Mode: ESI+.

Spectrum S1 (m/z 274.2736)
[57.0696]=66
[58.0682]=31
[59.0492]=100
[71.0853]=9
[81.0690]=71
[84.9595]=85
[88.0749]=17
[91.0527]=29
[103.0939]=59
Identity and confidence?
The ion is C16H36NO2+. Confidence 0.99. Observed at 187 s.
Peak assignments: 57.0696 = C4H9+; 59.0492 = C3H7O+; 71.0853 = C5H11+; 81.0690 = C6H9+; 88.0749 = C4H10NO+

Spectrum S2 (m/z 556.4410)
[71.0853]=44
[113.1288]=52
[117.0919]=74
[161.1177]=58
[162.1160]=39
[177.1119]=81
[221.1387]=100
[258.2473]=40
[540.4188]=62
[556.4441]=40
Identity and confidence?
Ion C28H62NO9+, likely [M+NH4]+ of C28H58O9; structure open. Likely class: Organooxygen compounds. Confidence 0.95. Observed at 218 s.
Structure candidates for C28H58O9 [M+NH4]+, most likely first: Octaethylene glycol monododecyl ether, CCCCCCCCCCCCOCCOCCOCCOCCOCCOCCOCCOCCO: 50%; other: 50%
Peak assignments: 71.0853 = C5H11+; 117.0919 = C6H13O2+; 161.1177 = C8H17O3+; 177.1119 = C8H17O4+; 221.1387 = C10H21O5+; 556.4441 = C28H62NO9+ (precursor)

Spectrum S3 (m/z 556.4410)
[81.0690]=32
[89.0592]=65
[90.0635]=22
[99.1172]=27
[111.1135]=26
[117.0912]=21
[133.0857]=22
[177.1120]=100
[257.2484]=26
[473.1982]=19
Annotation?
Ion C28H62NO9+, likely [M+NH4]+ of C28H58O9; structure open. Likely class: Organooxygen compounds. Confidence 1.00. Observed at 223 s.
Structure candidates for C28H58O9 [M+NH4]+, most likely first: Octaethylene glycol monododecyl ether, CCCCCCCCCCCCOCCOCCOCCOCCOCCOCCOCCOCCO: 50%; CCCCCCOCCOCCOCCOCCOCCOCCOCCOCCOCCCCCC: 4%; other: 46%
Peak assignments: 81.0690 = C6H9+; 89.0592 = C4H9O2+; 99.1172 = C7H15+; 117.0912 = C6H13O2+; 133.0857 = C6H13O3+; 177.1120 = C8H17O4+; 257.2484 = C16H33O2+

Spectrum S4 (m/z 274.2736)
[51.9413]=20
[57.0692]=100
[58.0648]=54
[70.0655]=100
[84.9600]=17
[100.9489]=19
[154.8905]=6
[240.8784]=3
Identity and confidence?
The ion is C16H36NO2+. Confidence 0.98. Observed at 225 s.
Peak assignments: 57.0692 = C4H9+

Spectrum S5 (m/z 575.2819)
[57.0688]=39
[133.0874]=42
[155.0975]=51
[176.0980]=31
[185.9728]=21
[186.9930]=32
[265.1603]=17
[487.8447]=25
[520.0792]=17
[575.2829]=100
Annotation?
Unknown. Observed at 228 s.

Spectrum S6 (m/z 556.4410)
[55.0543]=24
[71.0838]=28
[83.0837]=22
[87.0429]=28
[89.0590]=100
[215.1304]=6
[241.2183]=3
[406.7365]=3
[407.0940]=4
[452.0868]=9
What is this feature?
Ion C28H62NO9+, likely [M+NH4]+ of C28H58O9; structure open. Likely class: Organooxygen compounds. Confidence 0.92. Observed at 229 s.
Structure candidates for C28H58O9 [M+NH4]+, most likely first: Octaethylene glycol monododecyl ether, CCCCCCCCCCCCOCCOCCOCCOCCOCCOCCOCCOCCO: 46%; other: 54%
Peak assignments: 55.0543 = C4H7+; 89.0590 = C4H9O2+

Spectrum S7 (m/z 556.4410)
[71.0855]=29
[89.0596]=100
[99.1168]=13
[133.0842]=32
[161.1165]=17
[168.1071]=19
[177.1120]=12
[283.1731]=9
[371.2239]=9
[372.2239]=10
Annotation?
Ion C28H62NO9+, likely [M+NH4]+ of C28H58O9; structure open. Likely class: Organooxygen compounds. Confidence 0.94. Observed at 231 s.
Structure candidates for C28H58O9 [M+NH4]+, most likely first: Octaethylene glycol monododecyl ether, CCCCCCCCCCCCOCCOCCOCCOCCOCCOCCOCCOCCO: 50%; CCCCCCCOCCOCCOCCOCCOCCOCCOCCOCCOCCCCC: 7%; CCCCCCOCCOCCOCCOCCOCCOCCOCCOCCOCCCCCC: 3%; other: 40%
Peak assignments: 71.0855 = C5H11+; 89.0596 = C4H9O2+; 99.1168 = C7H15+; 161.1165 = C8H17O3+; 177.1120 = C8H17O4+; 372.2239 = C15H34NO9+

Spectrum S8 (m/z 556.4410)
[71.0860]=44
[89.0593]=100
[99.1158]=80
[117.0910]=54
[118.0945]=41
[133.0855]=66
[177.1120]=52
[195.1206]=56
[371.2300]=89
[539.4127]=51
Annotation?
The ion is C28H62NO9+. Likely class: Organooxygen compounds. Confidence 1.00. Observed at 238 s.
Peak assignments: 71.0860 = C5H11+; 89.0593 = C4H9O2+; 99.1158 = C7H15+; 117.0910 = C6H13O2+; 133.0855 = C6H13O3+; 177.1120 = C8H17O4+; 539.4127 = C28H59O9+ (loss of NH3)

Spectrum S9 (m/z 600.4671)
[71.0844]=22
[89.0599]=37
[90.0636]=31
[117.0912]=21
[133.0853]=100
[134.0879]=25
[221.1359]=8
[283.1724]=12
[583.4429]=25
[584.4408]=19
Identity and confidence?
Polidocanol, CCCCCCCCCCCCOCCOCCOCCOCCOCCOCCOCCOCCOCCO or a close isomer (C30H62O10, [M+NH4]+). Confidence 1.00. Observed at 245 s.
Structure candidates for C30H62O10 [M+NH4]+, most likely first: Polidocanol, CCCCCCCCCCCCOCCOCCOCCOCCOCCOCCOCCOCCOCCO: 44%; other: 56%
Peak assignments: 89.0599 = C4H9O2+; 117.0912 = C6H13O2+; 133.0853 = C6H13O3+; 583.4429 = C30H63O10+ (loss of NH3)

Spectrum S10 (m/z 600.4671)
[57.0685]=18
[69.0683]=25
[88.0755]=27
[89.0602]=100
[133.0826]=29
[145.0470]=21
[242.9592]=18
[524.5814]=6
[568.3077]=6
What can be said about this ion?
The ion is C30H66NO10+. Confidence 0.99. Observed at 251 s.
Peak assignments: 89.0602 = C4H9O2+

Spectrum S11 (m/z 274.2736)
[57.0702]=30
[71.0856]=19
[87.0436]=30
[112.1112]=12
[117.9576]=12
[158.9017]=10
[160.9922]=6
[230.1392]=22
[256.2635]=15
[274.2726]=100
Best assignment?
The ion is C16H36NO2+. Confidence 0.99. Observed at 251 s.
Peak assignments: 57.0702 = C4H9+; 71.0856 = C5H11+; 87.0436 = C4H7O2+; 112.1112 = C7H14N+; 256.2635 = C16H34NO+ (loss of H2O); 274.2726 = C16H36NO2+ (precursor)

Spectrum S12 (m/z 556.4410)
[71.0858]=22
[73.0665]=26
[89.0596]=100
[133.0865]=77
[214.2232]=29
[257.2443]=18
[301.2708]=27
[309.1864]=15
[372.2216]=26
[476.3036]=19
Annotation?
The ion is C28H62NO9+. Likely class: Organooxygen compounds. Confidence 0.95. Observed at 252 s.
Peak assignments: 71.0858 = C5H11+; 89.0596 = C4H9O2+; 133.0865 = C6H13O3+; 372.2216 = C15H34NO9+

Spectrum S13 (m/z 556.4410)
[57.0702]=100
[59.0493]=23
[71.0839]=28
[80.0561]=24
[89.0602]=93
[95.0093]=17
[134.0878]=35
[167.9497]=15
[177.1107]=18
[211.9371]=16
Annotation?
Ion C28H62NO9+, likely [M+NH4]+ of C28H58O9; structure open. Confidence 1.00. Observed at 252 s.
Structure candidates for C28H58O9 [M+NH4]+, most likely first: Octaethylene glycol monododecyl ether, CCCCCCCCCCCCOCCOCCOCCOCCOCCOCCOCCOCCO: 45%; CCCCCCCCOCCOCCOCCOCCOCCOCCOCCOCCOCCCC: 5%; CCCCCCOCCOCCOCCOCCOCCOCCOCCOCCOCCCCCC: 4%; other: 46%
Peak assignments: 57.0702 = C4H9+; 59.0493 = C3H7O+; 89.0602 = C4H9O2+

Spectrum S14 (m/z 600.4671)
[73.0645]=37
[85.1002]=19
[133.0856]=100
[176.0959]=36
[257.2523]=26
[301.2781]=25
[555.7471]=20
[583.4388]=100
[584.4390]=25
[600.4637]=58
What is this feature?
The ion is C30H66NO10+. Likely class: Organooxygen compounds. Confidence 1.00. Observed at 254 s.
Peak assignments: 73.0645 = C4H9O+; 85.1002 = C6H13+; 133.0856 = C6H13O3+; 583.4388 = C30H63O10+ (loss of NH3); 584.4390 = C29H62NO10+ (loss of CH4); 600.4637 = C30H66NO10+ (precursor)

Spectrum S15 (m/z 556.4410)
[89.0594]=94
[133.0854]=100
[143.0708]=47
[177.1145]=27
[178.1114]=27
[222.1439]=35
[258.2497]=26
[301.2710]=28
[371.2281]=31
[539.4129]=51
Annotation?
The ion is C28H62NO9+. Likely class: Organooxygen compounds. Confidence 1.00. Observed at 258 s.
Peak assignments: 89.0594 = C4H9O2+; 133.0854 = C6H13O3+; 143.0708 = C7H11O3+; 177.1145 = C11H15NO+•; 371.2281 = C16H35O9+; 539.4129 = C28H59O9+ (loss of NH3)

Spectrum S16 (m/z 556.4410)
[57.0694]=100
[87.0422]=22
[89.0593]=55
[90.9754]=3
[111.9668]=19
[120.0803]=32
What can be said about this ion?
The ion is C28H62NO9+. Confidence 0.91. Observed at 261 s.
Peak assignments: 57.0694 = C4H9+; 89.0593 = C4H9O2+

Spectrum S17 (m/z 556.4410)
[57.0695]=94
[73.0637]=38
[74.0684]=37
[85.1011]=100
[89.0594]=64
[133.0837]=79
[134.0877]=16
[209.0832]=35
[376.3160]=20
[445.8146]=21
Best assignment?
Ion C28H62NO9+, likely [M+NH4]+ of C28H58O9; structure open. Likely class: Organooxygen compounds. Confidence 1.00. Observed at 262 s.
Structure candidates for C28H58O9 [M+NH4]+, most likely first: Octaethylene glycol monododecyl ether, CCCCCCCCCCCCOCCOCCOCCOCCOCCOCCOCCOCCO: 45%; CCCCCCOCCOCCOCCOCCOCCOCCOCCOCCOCCCCCC: 5%; CCCCCCCOCCOCCOCCOCCOCCOCCOCCOCCOCCCCC: 3%; other: 47%
Peak assignments: 57.0695 = C4H9+; 85.1011 = C6H13+; 89.0594 = C4H9O2+

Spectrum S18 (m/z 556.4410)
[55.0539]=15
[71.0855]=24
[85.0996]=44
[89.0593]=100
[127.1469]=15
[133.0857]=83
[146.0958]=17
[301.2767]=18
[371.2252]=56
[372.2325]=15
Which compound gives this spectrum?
Ion C28H62NO9+, likely [M+NH4]+ of C28H58O9; structure open. Likely class: Organooxygen compounds. Confidence 0.94. Observed at 267 s.
Structure candidates for C28H58O9 [M+NH4]+, most likely first: Octaethylene glycol monododecyl ether, CCCCCCCCCCCCOCCOCCOCCOCCOCCOCCOCCOCCO: 50%; CCCCCCOCCOCCOCCOCCOCCOCCOCCOCCOCCCCCC: 4%; other: 46%
Peak assignments: 55.0539 = C4H7+; 71.0855 = C5H11+; 89.0593 = C4H9O2+; 133.0857 = C6H13O3+; 301.2767 = C21H35N+•

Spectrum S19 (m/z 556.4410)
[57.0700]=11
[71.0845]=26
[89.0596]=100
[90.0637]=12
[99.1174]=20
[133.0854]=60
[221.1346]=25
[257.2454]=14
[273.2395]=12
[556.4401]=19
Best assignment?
Ion C28H62NO9+, likely [M+NH4]+ of C28H58O9; structure open. Likely class: Organooxygen compounds. Confidence 1.00. Observed at 273 s.
Structure candidates for C28H58O9 [M+NH4]+, most likely first: Octaethylene glycol monododecyl ether, CCCCCCCCCCCCOCCOCCOCCOCCOCCOCCOCCOCCO: 50%; CCCCCCCOCCOCCOCCOCCOCCOCCOCCOCCOCCCCC: 8%; CCCCCCOCCOCCOCCOCCOCCOCCOCCOCCOCCCCCC: 4%; other: 38%
Peak assignments: 57.0700 = C4H9+; 71.0845 = C5H11+; 89.0596 = C4H9O2+; 99.1174 = C7H15+; 133.0854 = C6H13O3+; 556.4401 = C28H62NO9+ (precursor)

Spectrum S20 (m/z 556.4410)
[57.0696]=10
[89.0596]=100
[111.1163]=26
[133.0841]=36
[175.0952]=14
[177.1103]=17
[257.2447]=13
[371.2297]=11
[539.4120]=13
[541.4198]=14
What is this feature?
Ion C28H62NO9+, likely [M+NH4]+ of C28H58O9; structure open. Likely class: Organooxygen compounds. Confidence 0.95. Observed at 273 s.
Structure candidates for C28H58O9 [M+NH4]+, most likely first: Octaethylene glycol monododecyl ether, CCCCCCCCCCCCOCCOCCOCCOCCOCCOCCOCCOCCO: 50%; CCCCCCOCCOCCOCCOCCOCCOCCOCCOCCOCCCCCC: 9%; other: 41%
Peak assignments: 57.0696 = C4H9+; 89.0596 = C4H9O2+; 111.1163 = C8H15+; 539.4120 = C28H59O9+ (loss of NH3)

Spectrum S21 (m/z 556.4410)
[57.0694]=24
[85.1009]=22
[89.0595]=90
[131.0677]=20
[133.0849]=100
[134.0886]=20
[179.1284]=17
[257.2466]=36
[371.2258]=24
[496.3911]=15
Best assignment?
Ion C28H62NO9+, likely [M+NH4]+ of C28H58O9; structure open. Likely class: Organooxygen compounds. Confidence 0.98. Observed at 274 s.
Structure candidates for C28H58O9 [M+NH4]+, most likely first: Octaethylene glycol monododecyl ether, CCCCCCCCCCCCOCCOCCOCCOCCOCCOCCOCCOCCO: 50%; other: 50%
Peak assignments: 57.0694 = C4H9+; 85.1009 = C6H13+; 89.0595 = C4H9O2+; 133.0849 = C6H13O3+; 179.1284 = C8H19O4+; 257.2466 = C16H33O2+; 371.2258 = C16H35O9+

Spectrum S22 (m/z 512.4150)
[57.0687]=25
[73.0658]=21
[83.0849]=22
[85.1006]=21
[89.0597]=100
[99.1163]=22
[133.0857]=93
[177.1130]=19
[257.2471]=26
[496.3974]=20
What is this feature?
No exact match. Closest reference: Polidocanol, CCCCCCCCCCCCOCCOCCOCCOCCOCCOCCOCCOCCOCCO ([M+NH4]+ 600.4681), shifted by -88.0524 (-C4H8O2). So [M+NH4]+ of C26H54O8. The link is tentative. Observed at 275 s.
Peak assignments: 83.0849 = C6H11+; 85.1006 = C6H13+; 89.0597 = C4H9O2+; 99.1163 = C7H15+; 133.0857 = C6H13O3+; 177.1130 = C8H17O4+; 257.2471 = C16H33O2+

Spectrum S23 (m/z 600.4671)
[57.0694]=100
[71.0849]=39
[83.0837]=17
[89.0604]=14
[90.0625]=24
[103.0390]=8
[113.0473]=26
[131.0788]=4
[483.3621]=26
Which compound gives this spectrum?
The ion is C30H66NO10+. Likely class: Organooxygen compounds. Confidence 0.98. Observed at 276 s.
Peak assignments: 57.0694 = C4H9+; 71.0849 = C5H11+; 89.0604 = C4H9O2+; 103.0390 = C4H7O3+

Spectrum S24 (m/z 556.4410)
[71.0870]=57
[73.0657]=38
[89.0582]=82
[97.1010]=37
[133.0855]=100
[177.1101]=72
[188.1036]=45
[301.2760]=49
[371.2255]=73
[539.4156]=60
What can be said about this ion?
The ion is C28H62NO9+. Likely class: Organooxygen compounds. Confidence 1.00. Observed at 276 s.
Peak assignments: 73.0657 = C4H9O+; 97.1010 = C7H13+; 133.0855 = C6H13O3+; 301.2760 = C21H35N+•; 371.2255 = C16H35O9+; 539.4156 = C28H59O9+ (loss of NH3)

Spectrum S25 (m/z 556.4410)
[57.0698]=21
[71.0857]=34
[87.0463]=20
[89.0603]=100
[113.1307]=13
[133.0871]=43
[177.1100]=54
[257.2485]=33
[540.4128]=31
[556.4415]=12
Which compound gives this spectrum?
The ion is C28H62NO9+. Likely class: Organooxygen compounds. Confidence 1.00. Observed at 277 s.
Peak assignments: 57.0698 = C4H9+; 71.0857 = C5H11+; 89.0603 = C4H9O2+; 257.2485 = C16H33O2+; 540.4128 = C27H58NO9+ (loss of CH4); 556.4415 = C28H62NO9+ (precursor)

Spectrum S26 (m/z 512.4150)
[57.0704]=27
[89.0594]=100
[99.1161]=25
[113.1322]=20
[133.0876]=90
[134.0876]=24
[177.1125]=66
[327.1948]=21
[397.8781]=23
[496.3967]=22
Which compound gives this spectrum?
The ion is C26H58NO8+. Confidence 0.95. Observed at 278 s.
Peak assignments: 57.0704 = C4H9+; 89.0594 = C4H9O2+; 99.1161 = C7H15+; 113.1322 = C8H17+; 177.1125 = C8H17O4+

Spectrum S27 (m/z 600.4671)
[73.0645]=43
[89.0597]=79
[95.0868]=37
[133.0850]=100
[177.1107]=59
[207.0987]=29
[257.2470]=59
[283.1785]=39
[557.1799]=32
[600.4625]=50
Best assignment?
The ion is C30H66NO10+. Likely class: Organooxygen compounds. Confidence 1.00. Observed at 279 s.
Peak assignments: 73.0645 = C4H9O+; 89.0597 = C4H9O2+; 133.0850 = C6H13O3+; 257.2470 = C16H33O2+; 283.1785 = C15H25NO4+•; 600.4625 = C30H66NO10+ (precursor)

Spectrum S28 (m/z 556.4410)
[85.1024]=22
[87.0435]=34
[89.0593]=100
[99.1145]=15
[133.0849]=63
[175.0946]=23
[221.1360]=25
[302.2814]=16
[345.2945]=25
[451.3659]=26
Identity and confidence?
The ion is C28H62NO9+. Likely class: Organooxygen compounds. Confidence 1.00. Observed at 282 s.
Peak assignments: 87.0435 = C4H7O2+; 89.0593 = C4H9O2+; 133.0849 = C6H13O3+; 451.3659 = C27H49NO4+•

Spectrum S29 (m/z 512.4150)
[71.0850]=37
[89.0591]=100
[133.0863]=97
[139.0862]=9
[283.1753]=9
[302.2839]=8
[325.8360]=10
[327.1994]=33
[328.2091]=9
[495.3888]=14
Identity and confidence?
Ion C26H58NO8+, likely [M+NH4]+ of C26H54O8; structure open. Likely class: Organooxygen compounds. Confidence 0.91. Observed at 292 s.
Structure candidates for C26H54O8 [M+NH4]+, most likely first: Dodecylheptaglycol, CCCCCCCCCCCCOCCOCCOCCOCCOCCOCCOCCO: 30%; CCCCCCCCCCC(C)OCCOCCOCCOCCOCCOCCOCCO (in silico): 5%; other: 65%
Peak assignments: 71.0850 = C5H11+; 89.0591 = C4H9O2+; 133.0863 = C6H13O3+; 283.1753 = C12H27O7+; 327.1994 = C14H31O8+; 495.3888 = C26H55O8+ (loss of NH3)

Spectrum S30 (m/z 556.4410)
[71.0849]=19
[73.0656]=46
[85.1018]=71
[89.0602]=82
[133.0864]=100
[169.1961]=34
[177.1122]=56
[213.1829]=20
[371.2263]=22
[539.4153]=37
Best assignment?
Ion C28H62NO9+, likely [M+NH4]+ of C28H58O9; structure open. Likely class: Organooxygen compounds. Confidence 1.00. Observed at 295 s.
Structure candidates for C28H58O9 [M+NH4]+, most likely first: Octaethylene glycol monododecyl ether, CCCCCCCCCCCCOCCOCCOCCOCCOCCOCCOCCOCCO: 50%; other: 50%
Peak assignments: 71.0849 = C5H11+; 73.0656 = C4H9O+; 85.1018 = C6H13+; 89.0602 = C4H9O2+; 133.0864 = C6H13O3+; 177.1122 = C8H17O4+; 371.2263 = C16H35O9+; 539.4153 = C28H59O9+ (loss of NH3)

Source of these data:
Organism or sample type: Tunicata
Mass spectrometer: 6545 Q-TOF LC/MS
Preparation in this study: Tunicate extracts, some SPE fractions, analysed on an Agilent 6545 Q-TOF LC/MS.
Method: Agilent 6545 Q-TOF LC/MS
Material: tunicate
Project: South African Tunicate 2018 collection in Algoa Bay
